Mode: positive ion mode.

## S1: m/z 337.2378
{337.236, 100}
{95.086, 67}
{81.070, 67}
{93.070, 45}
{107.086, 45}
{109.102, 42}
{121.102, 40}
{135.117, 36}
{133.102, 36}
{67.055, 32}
No confident match or formula. RT = 259 s

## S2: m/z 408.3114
{355.264, 100} (C24H35O2+ loss of 2 H2O + NH3)
{373.275, 98} (C24H37O3+ loss of H2O + NH3)
{327.269, 67} (C23H35O+ loss of CH7NO3)
{309.258, 49} (C23H33+ loss of CH9NO4)
{337.253, 36} (C24H33O+ loss of H9NO3)
{356.267, 29}
{374.278, 29}
{391.285, 29} (C24H39O4+ loss of NH3)
{215.180, 22} (C16H23+ loss of C8H19NO4)
{114.092, 20}
The ion is C24H42NO4+. Class: Steroids and steroid derivatives. (p = 1.00). RT = 269 s

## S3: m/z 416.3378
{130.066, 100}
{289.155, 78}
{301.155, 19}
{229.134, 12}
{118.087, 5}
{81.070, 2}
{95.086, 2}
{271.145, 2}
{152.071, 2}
Not annotated. RT = 269 s

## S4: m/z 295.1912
{137.060, 100} (C8H9O2+ loss of C9H18O2)
{277.180, 45} (C17H25O3+ loss of H2O)
{90.977, 18}
{81.070, 17} (C6H9+)
{111.044, 16} (C6H7O2+ loss of C11H20O2)
{277.217, 16}
{121.102, 14} (C9H13+ loss of C8H14O4)
{135.117, 13} (C10H15+ loss of C7H12O4)
{95.086, 13} (C7H11+)
{278.184, 11}
The ion is C17H27O4+. (p = 0.99). RT = 262 s

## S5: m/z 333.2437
{81.034, 100} (C5H5O+)
{81.070, 72} (C6H9+)
{71.086, 71}
{67.055, 63} (C5H7+)
{95.086, 62} (C7H11+)
{107.049, 58} (C7H7O+)
{99.081, 47}
{121.102, 46} (C9H13+)
{109.101, 41} (C8H13+)
{93.070, 40} (C7H9+)
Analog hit: terpestacin | CC1=CCC2(C)C(=O)C(=O)C(=C(C)CO)C2CCC(C)C(O)CCC(C)=CCC1 | [M+H]+ | delta -70.0419 | -C4H6O. 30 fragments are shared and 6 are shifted. Ion C21H33O3+, neutral C21H32O3. The scaffold is a hypothesis. RT = 259 s

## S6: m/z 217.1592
{217.159, 100} (C15H21O+ precursor)
{131.086, 55} (C10H11+ loss of C5H10O)
{91.054, 48} (C7H7+ loss of C8H14O)
{129.070, 46} (C10H9+ loss of C5H12O)
{119.086, 46} (C9H11+ loss of C6H10O)
{105.070, 42} (C8H9+ loss of C7H12O)
{79.055, 41} (C6H7+ loss of C9H14O)
{93.070, 41} (C7H9+ loss of C8H12O)
{199.149, 35} (C15H19+ loss of H2O)
{95.086, 35} (C7H11+ loss of C8H10O)
The ion is C15H21O+. (p = 1.00). RT = 266 s

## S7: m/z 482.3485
{411.290, 100} (C27H39O3+ loss of H9NO3)
{429.301, 45} (C27H41O4+ loss of 2 H2O + NH3)
{162.113, 39} (C7H16NO3+)
{145.102, 31} (C11H13+)
{412.293, 29}
{95.086, 28} (C7H11+)
{365.285, 24} (C26H37O+ loss of CH11NO5)
{169.102, 22} (C13H13+)
{251.180, 21} (C19H23+)
{81.070, 21} (C6H9+)
The ion is C27H48NO6+. Class: Steroids and steroid derivatives. (p = 0.95). RT = 253 s

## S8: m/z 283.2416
{283.243, 100} (C21H31+ precursor)
{81.070, 34} (C6H9+)
{95.086, 30} (C7H11+ loss of C14H20)
{171.117, 24} (C13H15+ loss of C8H16)
{185.133, 23} (C14H17+ loss of C7H14)
{135.117, 23} (C10H15+ loss of C11H16)
{157.102, 21} (C12H13+ loss of C9H18)
{109.101, 21} (C8H13+ loss of C13H18)
{145.102, 20} (C11H13+ loss of C10H18)
{67.055, 20} (C5H7+)
The ion is C21H31+. (p = 0.99). RT = 298 s

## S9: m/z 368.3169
{250.253, 100} (C17H32N+ loss of C5H10O3)
{251.257, 19}
{95.086, 17} (C7H11+)
{81.070, 12} (C6H9+)
{350.306, 12} (C22H40NO2+ loss of H2O)
{69.070, 10} (C5H9+)
{368.316, 10} (C22H42NO3+ precursor)
{277.216, 10}
{93.070, 9} (C7H9+)
{67.055, 9} (C5H7+)
C22H42NO3+; most likely C22H41NO3 as [M+H]+. No structure assigned. (p = 0.85). RT = 273 s

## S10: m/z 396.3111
{315.233, 100} (C21H31O2+ loss of C2H11NO2)
{147.081, 91} (C10H11O+)
{71.086, 84} (C5H11+)
{81.070, 75} (C6H9+)
{95.086, 74} (C7H11+)
{131.086, 73} (C10H11+)
{81.034, 70} (C5H5O+)
{159.117, 56} (C12H15+)
{133.102, 52} (C10H13+)
{93.070, 50} (C7H9+)
Ion formula probably C23H42NO4+. (p = 0.82). RT = 299 s

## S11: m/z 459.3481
{165.091, 100} (C10H13O2+)
{149.097, 64} (C10H13O+)
{459.346, 49} (C29H47O4+ precursor)
{81.070, 40} (C6H9+)
{95.086, 38} (C7H11+)
{109.102, 34} (C8H13+)
{119.086, 24} (C9H11+)
{135.117, 21} (C10H15+)
{191.107, 18} (C12H15O2+)
{133.102, 17} (C10H13+)
The ion is C29H47O4+. (p = 0.97). RT = 294 s

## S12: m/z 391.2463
{391.246, 100} (C21H36NaO5+ precursor)
{331.225, 32} (C19H32NaO3+ loss of C2H4O2)
{149.024, 30} (C8H5O3+)
{332.228, 7}
{333.241, 7} (C19H34NaO3+ loss of C2H2O2)
{71.086, 5} (C5H11+)
{57.070, 3} (C4H9+)
{167.034, 3} (C8H7O4+)
{150.027, 2}
{251.126, 2} (C12H20NaO4+ loss of C9H16O)
C21H36NaO5+; most likely C21H36O5 as [M+Na]+. No structure assigned. (p = 0.90). RT = 261 s.
Structure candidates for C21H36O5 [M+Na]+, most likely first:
- 0.10 1,2r-diacetoxy-4r-hydroxy-n-heptadeca-16-yne, C#CCCCCCCCCCCCC(O)CC(COC(C)=O)OC(C)=O
- 0.10 [(2R,4R)-2-acetyloxy-1-hydroxyheptadec-16-yn-4-yl] acetate, C#CCCCCCCCCCCCC(CC(CO)OC(C)=O)OC(C)=O
- 0.04 1,4r-diacetoxy-2r-hydroxy-n-heptadec-16-yne, C#CCCCCCCCCCCCC(CC(O)COC(C)=O)OC(C)=O
- 0.76 other

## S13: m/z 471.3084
{471.309, 100} (C27H44NaO5+ precursor)
{95.086, 15} (C7H11+)
{109.102, 14} (C8H13+)
{64.978, 13}
{81.070, 12} (C6H9+)
{200.953, 11}
{147.117, 10} (C11H15+)
{107.086, 10} (C8H11+)
{135.117, 9} (C10H15+)
{121.102, 9} (C9H13+)
The ion is C27H44NaO5+. Class: Steroids and steroid derivatives. Another ion of the same compound would help confirm this. (p = 0.95). RT = 283 s

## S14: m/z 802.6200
{357.280, 100} (C24H37O2+)
{358.283, 27}
{413.267, 15}
{339.269, 11} (C24H35O+)
{215.180, 6} (C16H23+)
{375.290, 5} (C24H39O3+)
{195.139, 4} (C12H19O2+)
{410.327, 4} (C24H44NO4+)
{135.117, 4} (C10H15+)
{221.154, 4}
The ion is C48H84NO8+. Another ion of the same compound would help confirm this. (p = 0.94). RT = 297 s

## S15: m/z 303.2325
{149.097, 100} (C10H13O+ loss of C10H18O)
{180.102, 30}
{90.977, 26}
{303.232, 26} (C20H31O2+ precursor)
{121.102, 19} (C9H13+ loss of C11H18O2)
{109.101, 18} (C8H13+ loss of C12H18O2)
{95.086, 17} (C7H11+)
{81.070, 16} (C6H9+)
{119.086, 15} (C9H11+ loss of C11H20O2)
{107.086, 13} (C8H11+ loss of C12H20O2)
The ion is C20H31O2+. (p = 1.00). RT = 274 s

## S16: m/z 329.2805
{84.081, 100} (C5H10N+)
{329.281, 22} (C18H37N2O3+ precursor)
{266.248, 13} (C17H32NO+ loss of CH5NO2)
{130.087, 10} (C6H12NO2+ loss of C12H25NO)
{95.086, 9} (C7H11+)
{81.070, 7} (C6H9+)
{277.217, 7}
{147.113, 6} (C6H15N2O2+ loss of C12H22O)
{227.071, 6}
{85.084, 5}
C18H37N2O3+; most likely C18H36N2O3 as [M+H]+. No structure assigned. Class: Carboxylic acids and derivatives. (p = 0.86). RT = 254 s.
Structure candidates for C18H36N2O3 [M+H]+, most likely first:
- 0.26 Lauroyl Lysine, CCCCCCCCCCCC(=O)NCCCCC(N)C(=O)O
- 0.08 Lys-C12:0, CCCCCCCCCCCC(=O)NC(CCCCN)C(=O)O
- 0.66 other

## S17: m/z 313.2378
{95.086, 100} (C7H11+)
{81.070, 97} (C6H9+)
{121.102, 60} (C9H13+ loss of C9H20O4)
{109.102, 59} (C8H13+)
{93.070, 52} (C7H9+)
{67.055, 52} (C5H7+)
{69.070, 43} (C5H9+)
{83.086, 36} (C6H11+)
{277.217, 35} (C18H29O2+ loss of 2 H2O)
{79.055, 34} (C6H7+)
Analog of FA 18:2;O; mass difference +15.9949, +O. 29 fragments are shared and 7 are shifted. So [M+H]+ of C18H32O4. Suggests an extra oxygen (hydroxylated or oxidized form). Treat the relationship as a lead only. RT = 267 s

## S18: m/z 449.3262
{395.296, 100} (C27H39O2+ loss of 3 H2O)
{413.306, 90} (C27H41O3+ loss of 2 H2O)
{268.264, 58}
{81.070, 36} (C6H9+)
{255.211, 32} (C19H27+ loss of C8H18O5)
{109.102, 32} (C8H13+)
{273.222, 31} (C19H29O+ loss of C8H16O4)
{253.196, 31}
{396.299, 28}
{95.086, 28} (C7H11+)
The ion is C27H45O5+. Class: Steroids and steroid derivatives. (p = 0.99). RT = 281 s

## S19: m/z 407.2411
{407.242, 100} (C21H36NaO6+ precursor)
{281.137, 30} (C13H22NaO5+ loss of C8H14O)
{279.157, 23} (C14H24NaO4+ loss of C7H12O2)
{347.220, 16} (C19H32NaO4+ loss of C2H4O2)
{353.248, 11}
{371.259, 10}
{389.271, 9}
{349.235, 7} (C19H34NaO4+ loss of C2H2O2)
{81.070, 7} (C6H9+)
{119.086, 5} (C9H11+)
C21H36NaO6+; most likely C21H36O6 as [M+Na]+. No structure assigned. (p = 0.91). RT = 246 s

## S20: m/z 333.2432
{135.117, 100} (C10H15+ loss of C11H18O3)
{71.086, 91} (C5H11+)
{99.081, 63} (C6H11O+)
{95.086, 57} (C7H11+)
{109.102, 52} (C8H13+)
{121.102, 37} (C9H13+)
{219.138, 35} (C14H19O2+ loss of C7H14O)
{107.086, 30} (C8H11+)
{81.070, 29} (C6H9+)
{191.180, 27}
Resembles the [M+H-H2O]+ spectrum of FA 18:3;O (m/z 277.2162); the precursor differs by +C3H4O. (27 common, 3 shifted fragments) Ion formula C21H33O3+. Treat the relationship as a lead only. RT = 284 s

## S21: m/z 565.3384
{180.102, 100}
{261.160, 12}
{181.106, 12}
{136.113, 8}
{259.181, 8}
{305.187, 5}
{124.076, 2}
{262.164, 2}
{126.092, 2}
Not annotated. RT = 265 s

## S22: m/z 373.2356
{373.236, 100} (C21H34NaO4+ precursor)
{313.214, 40} (C19H30NaO2+ loss of C2H4O2)
{314.218, 10}
{315.231, 7} (C19H32NaO2+ loss of C2H2O2)
{95.086, 3} (C7H11+)
{240.233, 3}
{249.139, 2}
{81.070, 2} (C6H9+)
{357.279, 2}
{130.066, 2}
C21H34NaO4+; most likely C21H34O4 as [M+Na]+. No structure assigned. (p = 0.98). RT = 293 s

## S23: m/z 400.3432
{81.070, 100} (C6H9+)
{95.086, 92} (C7H11+)
{109.102, 75} (C8H13+)
{301.253, 61} (C21H33O+ loss of C2H13NO3)
{67.055, 50} (C5H7+)
{121.102, 41} (C9H13+)
{135.117, 36} (C10H15+)
{107.086, 31} (C8H11+)
{93.070, 29} (C7H9+)
{123.117, 27} (C9H15+)
The ion is C23H46NO4+. (p = 0.98). RT = 297 s

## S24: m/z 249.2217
{95.086, 100} (C7H11+ loss of C10H18O)
{81.070, 93} (C6H9+ loss of C11H20O)
{249.222, 63} (C17H29O+ precursor)
{109.102, 53} (C8H13+ loss of C9H16O)
{135.117, 48} (C10H15+ loss of C7H14O)
{67.055, 48} (C5H7+ loss of C12H22O)
{93.070, 32} (C7H9+ loss of C10H20O)
{149.133, 29} (C11H17+ loss of C6H12O)
{121.102, 28} (C9H13+ loss of C8H16O)
{107.086, 21} (C8H11+ loss of C9H18O)
The ion is C17H29O+. (p = 1.00). RT = 285 s

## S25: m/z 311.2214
{311.220, 100} (C18H31O4+ precursor)
{295.227, 68}
{277.217, 66}
{81.070, 51} (C6H9+)
{95.086, 45} (C7H11+)
{67.055, 39} (C5H7+)
{109.102, 38} (C8H13+)
{141.128, 34}
{275.201, 33} (C18H27O2+ loss of 2 H2O)
{93.070, 33} (C7H9+)
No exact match. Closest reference: FA 18:2;O ([M+H-H2O]+ 279.2319), shifted by +31.9898 (+O2). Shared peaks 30, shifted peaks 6. Ion formula C18H31O4+. Reads as two more oxygens. Treat the relationship as a lead only. RT = 248 s

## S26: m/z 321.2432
{191.180, 100} (C14H23+ loss of C6H10O3)
{303.232, 87} (C20H31O2+ loss of H2O)
{121.102, 55} (C9H13+)
{95.086, 49} (C7H11+)
{81.070, 46} (C6H9+)
{109.102, 31} (C8H13+)
{135.117, 29} (C10H15+ loss of C10H18O3)
{107.086, 26} (C8H11+)
{189.164, 24} (C14H21+ loss of C6H12O3)
{304.236, 22}
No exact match. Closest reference: Sclareolide, CC1(C)CCCC2(C)C1CCC1(C)OC(=O)CC12 ([M+H]+ 251.2006), shifted by +70.0419 (+C4H6O). (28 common, 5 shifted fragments) Likely C20H32O3, observed as [M+H]+. The link is tentative. RT = 274 s

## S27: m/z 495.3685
{165.091, 100} (C10H13O2+)
{191.107, 64} (C12H15O2+)
{81.070, 30} (C6H9+)
{151.076, 27} (C9H11O2+)
{95.086, 22} (C7H11+)
{205.123, 19} (C13H17O2+)
{109.101, 18} (C8H13+)
{140.069, 16}
{93.070, 14} (C7H9+)
{177.092, 13} (C11H13O2+)
C29H51O6+; most likely C29H50O6 as [M+H]+. No structure assigned. Class: Prenol lipids. (p = 0.90). RT = 294 s

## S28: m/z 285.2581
{285.258, 100} (C21H33+ precursor)
{95.086, 40} (C7H11+ loss of C14H22)
{135.117, 40} (C10H15+ loss of C11H18)
{81.070, 39} (C6H9+)
{109.102, 36} (C8H13+ loss of C13H20)
{149.133, 33} (C11H17+ loss of C10H16)
{123.117, 31} (C9H15+ loss of C12H18)
{203.180, 29} (C15H23+ loss of C6H10)
{189.164, 27} (C14H21+ loss of C7H12)
{175.149, 24} (C13H19+ loss of C8H14)
The ion is C21H33+. (p = 0.96). RT = 303 s.
Structure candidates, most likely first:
- 0.13 pregnanediol, CC(O)C1CCC2C3CCC4CC(O)CCC4(C)C3CCC12C as [M+H-2H2O]+
- 0.03 CC=C1CCC2C3CCC4CC(O)CCC4(C)C3CCC12C as [M+H-H2O]+
- 0.84 other

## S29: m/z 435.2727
{435.273, 100} (C23H40NaO6+ precursor)
{375.251, 11} (C21H36NaO4+ loss of C2H4O2)
{333.241, 10} (C19H34NaO3+ loss of C4H6O3)
{357.240, 4} (C21H34NaO3+ loss of C2H6O3)
{295.152, 4} (C14H24NaO5+ loss of C9H16O)
{376.255, 3}
{334.245, 3}
{81.070, 3} (C6H9+)
{107.086, 2} (C8H11+)
{95.086, 2} (C7H11+)
C23H40NaO6+; most likely C23H40O6 as [M+Na]+. No structure assigned. (p = 0.95). RT = 299 s

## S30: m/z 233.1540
{233.154, 100} (C15H21O2+ precursor)
{81.034, 69} (C5H5O+ loss of C10H16O)
{93.070, 34} (C7H9+ loss of C8H12O2)
{79.055, 29} (C6H7+ loss of C9H14O2)
{81.070, 28} (C6H9+ loss of C9H12O2)
{107.049, 26} (C7H7O+ loss of C8H14O)
{95.086, 26} (C7H11+ loss of C8H10O2)
{164.931, 24}
{121.102, 23} (C9H13+ loss of C6H8O2)
{121.065, 23} (C8H9O+ loss of C7H12O)
The ion is C15H21O2+. (p = 1.00). RT = 288 s

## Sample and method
Species: Homo sapiens
Instrument: Q Exactive
Sample metadata: material: feces; treatment: omnivore diet; method: Q Exactive, C18 reverse phase, positive mode; extract: methanol-water (1:1); material form: lyophilized
Dataset: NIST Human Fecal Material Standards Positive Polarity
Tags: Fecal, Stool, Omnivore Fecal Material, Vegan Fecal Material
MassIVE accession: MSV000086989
